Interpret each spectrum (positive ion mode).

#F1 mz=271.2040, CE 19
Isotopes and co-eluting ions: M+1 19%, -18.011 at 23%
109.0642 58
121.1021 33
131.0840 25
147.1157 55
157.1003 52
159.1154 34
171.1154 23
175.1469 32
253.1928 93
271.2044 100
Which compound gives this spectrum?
Ion formula C19H27O+; adduct and structure open. Class: Steroids and steroid derivatives. (p = 1.00). RT 8.1 min.
Peak formulas, by exact mass: 271.2044 precursor; 253.1928 C19H25+; 175.1469 C13H19+; 171.1154 C13H15+; 159.1154 C12H15+; 157.1003 C12H13+; 147.1157 C11H15+; 131.0840 C10H11+; 109.0642 C7H9O+

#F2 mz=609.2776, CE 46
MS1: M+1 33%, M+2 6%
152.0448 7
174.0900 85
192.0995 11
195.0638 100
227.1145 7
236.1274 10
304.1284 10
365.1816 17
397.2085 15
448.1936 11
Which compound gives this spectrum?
Formula C33H40N2O9, ion [M+H]+. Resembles Reserpine (COC(=O)C1C2CC3c4[nH]c5cc(OC)ccc5c4CCN3CC2CC(OC(=O)c2cc(OC)c(OC)c(OC)c2)C1OC) but not peak for peak; possibly an isomer. RT 8.1 min.
Peak formulas, by exact mass: 397.2085 C23H29N2O4+; 365.1816 C19H27NO6+•; 304.1284 C17H20O5+•; 236.1274 C13H18NO3+; 195.0638 C10H11O4+; 174.0900 C11H12NO+

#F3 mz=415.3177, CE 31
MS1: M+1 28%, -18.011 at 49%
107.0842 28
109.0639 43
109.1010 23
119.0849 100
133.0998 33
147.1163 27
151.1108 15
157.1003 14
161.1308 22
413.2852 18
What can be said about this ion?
C27H43O3+; most likely C27H42O3 as [M+H]+. No structure assigned. Class: Steroids and steroid derivatives. (p = 0.90). RT 7.8 min.
Peak formulas, by exact mass: 161.1308 C12H17+; 157.1003 C12H13+; 151.1108 C10H15O+; 147.1163 C11H15+; 133.0998 C10H13+; 119.0849 C9H11+; 109.1010 C8H13+; 109.0639 C7H9O+; 107.0842 C8H11+

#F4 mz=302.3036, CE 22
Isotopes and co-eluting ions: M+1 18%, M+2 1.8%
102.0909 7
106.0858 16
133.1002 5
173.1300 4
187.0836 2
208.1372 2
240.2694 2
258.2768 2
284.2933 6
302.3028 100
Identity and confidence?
Ion formula C18H40NO2+; adduct and structure open. (p = 0.99). RT 8.0 min.
Peak formulas, by exact mass: 302.3028 precursor; 284.2933 C18H38NO+; 258.2768 C16H36NO+; 106.0858 C4H12NO2+; 102.0909 C5H12NO+
Structure candidates for C18H36O2 [M+NH4]+, most likely first: stearic acid, CCCCCCCCCCCCCCCCCC(=O)O: 0.30; not listed: 0.70

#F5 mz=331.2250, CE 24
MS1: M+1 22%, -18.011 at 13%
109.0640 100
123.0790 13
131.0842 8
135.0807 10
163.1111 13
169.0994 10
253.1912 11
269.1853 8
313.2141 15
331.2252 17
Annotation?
Ion formula C21H31O3+; adduct and structure open. Class: Steroids and steroid derivatives. (p = 1.00). RT 7.7 min.
Peak formulas, by exact mass: 331.2252 precursor; 313.2141 C21H29O2+; 169.0994 C13H13+; 163.1111 C11H15O+; 131.0842 C10H11+; 123.0790 C8H11O+; 109.0640 C7H9O+

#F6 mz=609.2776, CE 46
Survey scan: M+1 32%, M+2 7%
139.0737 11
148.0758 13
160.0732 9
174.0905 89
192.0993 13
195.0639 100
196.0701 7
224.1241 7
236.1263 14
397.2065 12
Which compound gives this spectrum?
C33H40N2O9, [M+H]+: Reserpine or an isomer (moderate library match). COC(=O)C1C2CC3c4[nH]c5cc(OC)ccc5c4CCN3CC2CC(OC(=O)c2cc(OC)c(OC)c(OC)c2)C1OC. Class: Alkaloids and derivatives / Yohimbine alkaloids. RT 7.6 min.
Peak formulas, by exact mass: 397.2065 C20H31NO7+•; 236.1263 C13H18NO3+; 195.0639 C10H11O4+; 174.0905 C11H12NO+; 139.0737 C8H11O2+

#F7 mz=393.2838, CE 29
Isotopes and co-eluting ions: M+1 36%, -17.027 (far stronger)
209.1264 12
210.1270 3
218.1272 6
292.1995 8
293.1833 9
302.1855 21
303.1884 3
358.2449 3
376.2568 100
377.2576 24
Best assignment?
C21H37N4O3+; most likely C21H33N3O3 as [M+NH4]+. No structure assigned. (p = 0.88). RT 8.2 min.
Peak formulas, by exact mass: 376.2568 C21H34N3O3+; 302.1855 C19H26O3+•; 293.1833 C16H25N2O3+; 292.1995 C16H26N3O2+; 218.1272 C12H16N3O+; 209.1264 C11H17N2O2+
Structure candidates for C21H33N3O3 [M+NH4]+, most likely first: CC(C)(C)C(=O)Nc1cc(NC(=O)C(C)(C)C)cc(NC(=O)C(C)(C)C)c1: 0.53; N-[3,5-bis(2-methylbutanoylamino)phenyl]-2-methylbutanamide, CCC(C)C(=O)Nc1cc(NC(=O)C(C)CC)cc(NC(=O)C(C)CC)c1: 0.05; not listed: 0.42

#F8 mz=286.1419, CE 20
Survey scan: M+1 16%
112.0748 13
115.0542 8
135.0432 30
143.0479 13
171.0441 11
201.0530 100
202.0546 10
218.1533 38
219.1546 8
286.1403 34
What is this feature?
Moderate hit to Piperine, O=C(C=CC=Cc1ccc2c(c1)OCO2)N1CCCCC1; C17H19NO3 as [M+H]+. The formula is firmer than the structure. Compound class: Alkaloids and derivatives. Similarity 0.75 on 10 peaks. RT 7.8 min.
Peak formulas, by exact mass: 286.1403 precursor; 201.0530 C12H9O3+; 143.0479 C10H7O+; 135.0432 C8H7O2+; 115.0542 C9H7+; 112.0748 C6H10NO+

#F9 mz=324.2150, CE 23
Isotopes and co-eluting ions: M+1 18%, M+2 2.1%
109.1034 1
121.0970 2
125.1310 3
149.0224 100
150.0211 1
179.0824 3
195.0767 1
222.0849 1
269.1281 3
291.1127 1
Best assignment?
Ion formula C18H30NO4+; adduct and structure open. Class: Benzene and substituted derivatives. (p = 0.96). RT 7.3 min.
Peak formulas, by exact mass: 149.0224 C8H5O3+

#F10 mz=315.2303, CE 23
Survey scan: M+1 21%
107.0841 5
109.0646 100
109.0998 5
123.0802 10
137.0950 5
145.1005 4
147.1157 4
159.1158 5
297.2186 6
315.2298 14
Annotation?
Ion formula C21H31O2+; adduct and structure open. Class: Steroids and steroid derivatives. (p = 1.00). RT 7.4 min.
Peak formulas, by exact mass: 315.2298 precursor; 297.2186 C21H29O+; 159.1158 C12H15+; 147.1157 C11H15+; 145.1005 C11H13+; 137.0950 C9H13O+; 123.0802 C8H11O+; 109.0998 C8H13+; 109.0646 C7H9O+; 107.0841 C8H11+

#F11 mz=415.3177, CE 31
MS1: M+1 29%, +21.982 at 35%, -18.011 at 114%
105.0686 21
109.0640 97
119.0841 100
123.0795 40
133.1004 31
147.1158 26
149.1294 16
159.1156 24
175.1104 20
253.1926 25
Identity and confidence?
C27H43O3+; most likely C27H42O3 as [M+H]+. No structure assigned. Class: Steroids and steroid derivatives. (p = 0.90). RT 8.0 min.
Peak formulas, by exact mass: 253.1926 C19H25+; 175.1104 C12H15O+; 159.1156 C12H15+; 147.1158 C11H15+; 133.1004 C10H13+; 123.0795 C8H11O+; 119.0841 C9H11+; 109.0640 C7H9O+; 105.0686 C8H9+

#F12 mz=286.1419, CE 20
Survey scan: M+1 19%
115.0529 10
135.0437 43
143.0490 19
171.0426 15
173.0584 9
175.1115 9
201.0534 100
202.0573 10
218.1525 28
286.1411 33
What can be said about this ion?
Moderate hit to Piperine, O=C(C=CC=Cc1ccc2c(c1)OCO2)N1CCCCC1; C17H19NO3 as [M+H]+. The formula is firmer than the structure. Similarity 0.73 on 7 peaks. RT 8.0 min.
Peak formulas, by exact mass: 286.1411 precursor; 201.0534 C12H9O3+; 173.0584 C11H9O2+; 171.0426 C11H7O2+; 143.0490 C10H7O+; 135.0437 C8H7O2+; 115.0529 C9H7+

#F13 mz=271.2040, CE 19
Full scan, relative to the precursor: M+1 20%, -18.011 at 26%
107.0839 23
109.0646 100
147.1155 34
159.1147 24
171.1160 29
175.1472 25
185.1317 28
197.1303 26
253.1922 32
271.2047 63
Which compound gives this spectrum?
Ion formula C19H27O+; adduct and structure open. (p = 1.00). RT 7.8 min.
Peak formulas, by exact mass: 271.2047 precursor; 253.1922 C19H25+; 197.1303 C15H17+; 185.1317 C14H17+; 175.1472 C13H19+; 171.1160 C13H15+; 147.1155 C11H15+; 109.0646 C7H9O+; 107.0839 C8H11+
Structure candidates for C19H26O [M+H]+, most likely first: Androstadienoned, CC12C=CCC1C1CCC3=CC(=O)CCC3(C)C1CC2: 0.08; CC12CCC(=O)C=C1CCC1C2CCC23CC2CCC13: 0.05; CC1CC=C2C1CCC1C2CCC2=CC(=O)CCC21C: 0.05; not listed: 0.82

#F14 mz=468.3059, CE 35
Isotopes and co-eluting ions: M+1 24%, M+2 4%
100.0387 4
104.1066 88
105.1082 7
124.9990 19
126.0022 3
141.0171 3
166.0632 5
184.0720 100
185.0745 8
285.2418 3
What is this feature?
[M+H]+ of LPC 14:0, C22H46NO7P (rule-based lipid annotation). Branching and the place of the chain on the backbone are not determined. RT 8.0 min.
Peak formulas, by exact mass: 184.0720 C5H15NO4P+; 166.0632 C12H8N+; 124.9990 C2H6O4P+; 104.1066 C5H14NO+

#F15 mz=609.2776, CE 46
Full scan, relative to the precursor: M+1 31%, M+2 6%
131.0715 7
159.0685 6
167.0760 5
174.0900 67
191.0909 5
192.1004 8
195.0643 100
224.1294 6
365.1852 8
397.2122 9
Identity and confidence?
Formula C33H40N2O9, ion [M+H]+. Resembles Reserpine (COC(=O)C1C2CC3c4[nH]c5cc(OC)ccc5c4CCN3CC2CC(OC(=O)c2cc(OC)c(OC)c(OC)c2)C1OC) but not peak for peak; possibly an isomer. RT 7.9 min.
Peak formulas, by exact mass: 397.2122 C28H29O2+; 365.1852 C22H25N2O3+; 195.0643 C10H11O4+; 192.1004 C11H14NO2+; 174.0900 C11H12NO+

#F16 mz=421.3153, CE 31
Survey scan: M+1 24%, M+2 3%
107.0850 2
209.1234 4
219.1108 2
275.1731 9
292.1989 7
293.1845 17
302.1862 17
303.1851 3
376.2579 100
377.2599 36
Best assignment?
No annotation. RT 7.7 min.

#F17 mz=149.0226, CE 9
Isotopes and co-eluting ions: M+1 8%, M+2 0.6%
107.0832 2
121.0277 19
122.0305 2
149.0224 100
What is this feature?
Ion formula C8H5O3+; adduct and structure open. (p = 0.98). RT 7.9 min.
Peak formulas, by exact mass: 149.0224 precursor; 121.0277 C7H5O2+

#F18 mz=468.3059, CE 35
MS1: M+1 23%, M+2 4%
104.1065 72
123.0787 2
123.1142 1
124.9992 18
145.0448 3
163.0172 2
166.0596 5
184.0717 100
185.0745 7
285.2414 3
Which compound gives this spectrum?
Lipid: LPC 14:0 (C22H46NO7P, [M+H]+). RT 8.2 min.
Peak formulas, by exact mass: 184.0717 C5H15NO4P+; 124.9992 C2H6O4P+; 104.1065 C5H14NO+

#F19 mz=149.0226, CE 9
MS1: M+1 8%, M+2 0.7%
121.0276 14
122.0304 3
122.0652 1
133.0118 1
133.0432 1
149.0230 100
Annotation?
Ion formula C8H5O3+; adduct and structure open. (p = 0.98). RT 7.7 min.
Peak formulas, by exact mass: 149.0230 precursor; 121.0276 C7H5O2+

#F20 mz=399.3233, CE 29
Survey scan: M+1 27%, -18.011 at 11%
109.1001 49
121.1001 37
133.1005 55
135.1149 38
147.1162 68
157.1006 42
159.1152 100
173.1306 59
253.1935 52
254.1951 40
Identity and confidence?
Ion formula C27H43O2+; adduct and structure open. (p = 0.99). RT 8.1 min.
Peak formulas, by exact mass: 253.1935 C19H25+; 173.1306 C13H17+; 159.1152 C12H15+; 157.1006 C12H13+; 147.1162 C11H15+; 133.1005 C10H13+; 121.1001 C9H13+; 109.1001 C8H13+

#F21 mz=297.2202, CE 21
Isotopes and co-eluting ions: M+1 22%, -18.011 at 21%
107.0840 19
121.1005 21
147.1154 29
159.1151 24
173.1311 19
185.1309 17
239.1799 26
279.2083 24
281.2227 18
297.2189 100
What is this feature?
Ion formula C21H29O+; adduct and structure open. (p = 0.99). RT 7.9 min.
Peak formulas, by exact mass: 297.2189 precursor; 279.2083 C21H27+; 185.1309 C14H17+; 173.1311 C13H17+; 159.1151 C12H15+; 147.1154 C11H15+; 121.1005 C9H13+; 107.0840 C8H11+

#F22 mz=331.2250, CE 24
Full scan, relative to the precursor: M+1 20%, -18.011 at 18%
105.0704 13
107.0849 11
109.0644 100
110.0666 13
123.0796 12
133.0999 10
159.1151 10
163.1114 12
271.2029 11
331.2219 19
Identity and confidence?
Ion formula C21H31O3+; adduct and structure open. Class: Steroids and steroid derivatives. (p = 1.00). RT 7.4 min.
Peak formulas, by exact mass: 331.2219 precursor; 271.2029 C19H27O+; 163.1114 C11H15O+; 159.1151 C12H15+; 133.0999 C10H13+; 123.0796 C8H11O+; 109.0644 C7H9O+; 107.0849 C8H11+

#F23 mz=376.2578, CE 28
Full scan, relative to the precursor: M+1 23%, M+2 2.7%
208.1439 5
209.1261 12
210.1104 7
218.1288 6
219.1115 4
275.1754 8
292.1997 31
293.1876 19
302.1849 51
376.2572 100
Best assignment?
Ion formula C21H34N3O3+; adduct and structure open. Class: Benzene and substituted derivatives. (p = 0.94). RT 7.9 min.
Peak formulas, by exact mass: 376.2572 precursor; 302.1849 C17H24N3O2+; 292.1997 C16H26N3O2+; 219.1115 C12H15N2O2+; 218.1288 C14H18O2+•; 210.1104 C11H16NO3+; 209.1261 C11H17N2O2+; 208.1439 C11H18N3O+

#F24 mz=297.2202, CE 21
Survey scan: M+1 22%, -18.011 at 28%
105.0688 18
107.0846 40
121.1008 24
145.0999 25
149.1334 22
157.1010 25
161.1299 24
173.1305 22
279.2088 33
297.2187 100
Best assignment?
Ion formula C21H29O+; adduct and structure open. (p = 0.93). RT 7.4 min.
Peak formulas, by exact mass: 297.2187 precursor; 279.2088 C21H27+; 173.1305 C13H17+; 157.1010 C12H13+; 145.0999 C11H13+; 121.1008 C9H13+; 107.0846 C8H11+; 105.0688 C8H9+
Structure candidates, most likely first: 16-Dehydropregnenolone, CC(=O)C1=CCC2C3CC=C4CC(O)CCC4(C)C3CCC12C as [M+H-H2O]+: 0.11; CC(=O)C1=CCC2C3=CC=C4CCCCC4(C)C3CCC12C as [M+H]+: 0.05; not listed: 0.84

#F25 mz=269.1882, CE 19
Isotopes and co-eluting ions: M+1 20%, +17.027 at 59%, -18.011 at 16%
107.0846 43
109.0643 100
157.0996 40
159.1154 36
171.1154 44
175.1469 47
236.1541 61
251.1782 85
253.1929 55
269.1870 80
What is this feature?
Ion formula C19H25O+; adduct and structure open. (p = 1.00). RT 8.0 min.
Peak formulas, by exact mass: 269.1870 precursor; 251.1782 C19H23+; 236.1541 C18H20+•; 175.1469 C13H19+; 171.1154 C13H15+; 159.1154 C12H15+; 157.0996 C12H13+; 109.0643 C7H9O+; 107.0846 C8H11+

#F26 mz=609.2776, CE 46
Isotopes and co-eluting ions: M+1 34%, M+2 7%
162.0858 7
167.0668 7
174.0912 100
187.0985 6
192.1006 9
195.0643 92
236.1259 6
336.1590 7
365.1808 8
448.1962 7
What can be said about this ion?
Reserpine, COC(=O)C1C2CC3c4[nH]c5cc(OC)ccc5c4CCN3CC2CC(OC(=O)c2cc(OC)c(OC)c(OC)c2)C1OC or a close isomer (C33H40N2O9, [M+H]+). Class: Corynanthean-type alkaloids. (p = 0.96). RT 7.3 min.
Peak formulas, by exact mass: 336.1590 C21H22NO3+; 236.1259 C13H18NO3+; 195.0643 C10H11O4+; 192.1006 C11H14NO2+; 174.0912 C11H12NO+
Structure candidates for C33H40N2O9 [M+H]+, most likely first: Reserpine, COC(=O)C1C2CC3c4[nH]c5cc(OC)ccc5c4CCN3CC2CC(OC(=O)c2cc(OC)c(OC)c(OC)c2)C1OC: 0.45; Methoserpidine, COC(=O)C1C2CC3c4[nH]c5ccc(OC)cc5c4CCN3CC2CC(OC(=O)c2cc(OC)c(OC)c(OC)c2)C1OC: 0.09; not listed: 0.46

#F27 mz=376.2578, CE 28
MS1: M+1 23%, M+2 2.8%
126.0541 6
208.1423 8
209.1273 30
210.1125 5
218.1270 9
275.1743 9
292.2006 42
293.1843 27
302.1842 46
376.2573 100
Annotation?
Ion formula C21H34N3O3+; adduct and structure open. Class: Benzene and substituted derivatives. (p = 0.94). RT 7.4 min.
Peak formulas, by exact mass: 376.2573 precursor; 302.1842 C17H24N3O2+; 293.1843 C16H25N2O3+; 292.2006 C16H26N3O2+; 275.1743 C16H23N2O2+; 218.1270 C12H16N3O+; 209.1273 C11H17N2O2+; 208.1423 C11H18N3O+; 126.0541 C6H8NO2+

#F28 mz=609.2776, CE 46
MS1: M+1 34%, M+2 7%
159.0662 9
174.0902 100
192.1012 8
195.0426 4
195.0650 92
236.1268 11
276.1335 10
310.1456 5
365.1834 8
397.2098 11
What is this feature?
Reserpine, COC(=O)C1C2CC3c4[nH]c5cc(OC)ccc5c4CCN3CC2CC(OC(=O)c2cc(OC)c(OC)c(OC)c2)C1OC or a close isomer (C33H40N2O9, [M+H]+). Class: Corynanthean-type alkaloids. (p = 0.96). RT 7.4 min.
Peak formulas, by exact mass: 397.2098 C23H29N2O4+; 365.1834 C22H25N2O3+; 236.1268 C13H18NO3+; 195.0426 C13H7O2+; 192.1012 C11H14NO2+; 174.0902 C11H12NO+
Structure candidates for C33H40N2O9 [M+H]+, most likely first: Reserpine, COC(=O)C1C2CC3c4[nH]c5cc(OC)ccc5c4CCN3CC2CC(OC(=O)c2cc(OC)c(OC)c(OC)c2)C1OC: 0.45; Methoserpidine, COC(=O)C1C2CC3c4[nH]c5ccc(OC)cc5c4CCN3CC2CC(OC(=O)c2cc(OC)c(OC)c(OC)c2)C1OC: 0.09; not listed: 0.46

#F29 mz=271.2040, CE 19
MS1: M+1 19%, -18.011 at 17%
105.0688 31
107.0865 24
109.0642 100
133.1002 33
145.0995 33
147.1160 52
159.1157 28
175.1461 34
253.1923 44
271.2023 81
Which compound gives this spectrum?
Ion formula C19H27O+; adduct and structure open. (p = 1.00). RT 7.9 min.
Peak formulas, by exact mass: 271.2023 precursor; 253.1923 C19H25+; 175.1461 C13H19+; 159.1157 C12H15+; 147.1160 C11H15+; 145.0995 C11H13+; 133.1002 C10H13+; 109.0642 C7H9O+; 105.0688 C8H9+

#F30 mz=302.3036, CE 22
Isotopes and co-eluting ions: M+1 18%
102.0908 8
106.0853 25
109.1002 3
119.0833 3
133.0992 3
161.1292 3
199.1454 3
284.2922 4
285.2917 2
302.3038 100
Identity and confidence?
Ion formula C18H40NO2+; adduct and structure open. (p = 0.99). RT 7.8 min.
Peak formulas, by exact mass: 302.3038 precursor; 284.2922 C18H38NO+; 109.1002 C8H13+; 106.0853 C4H12NO2+; 102.0908 C5H12NO+
Structure candidates for C18H36O2 [M+NH4]+, most likely first: stearic acid, CCCCCCCCCCCCCCCCCC(=O)O: 0.30; Methyl heptadecanoate, CCCCCCCCCCCCCCCCC(=O)OC: 0.07; not listed: 0.63

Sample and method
Organism or sample type: Homo sapiens
Mass spectrometer: Agilent 6550 QTOF
Method: RPLC positive mode
Material: follicular fluid
This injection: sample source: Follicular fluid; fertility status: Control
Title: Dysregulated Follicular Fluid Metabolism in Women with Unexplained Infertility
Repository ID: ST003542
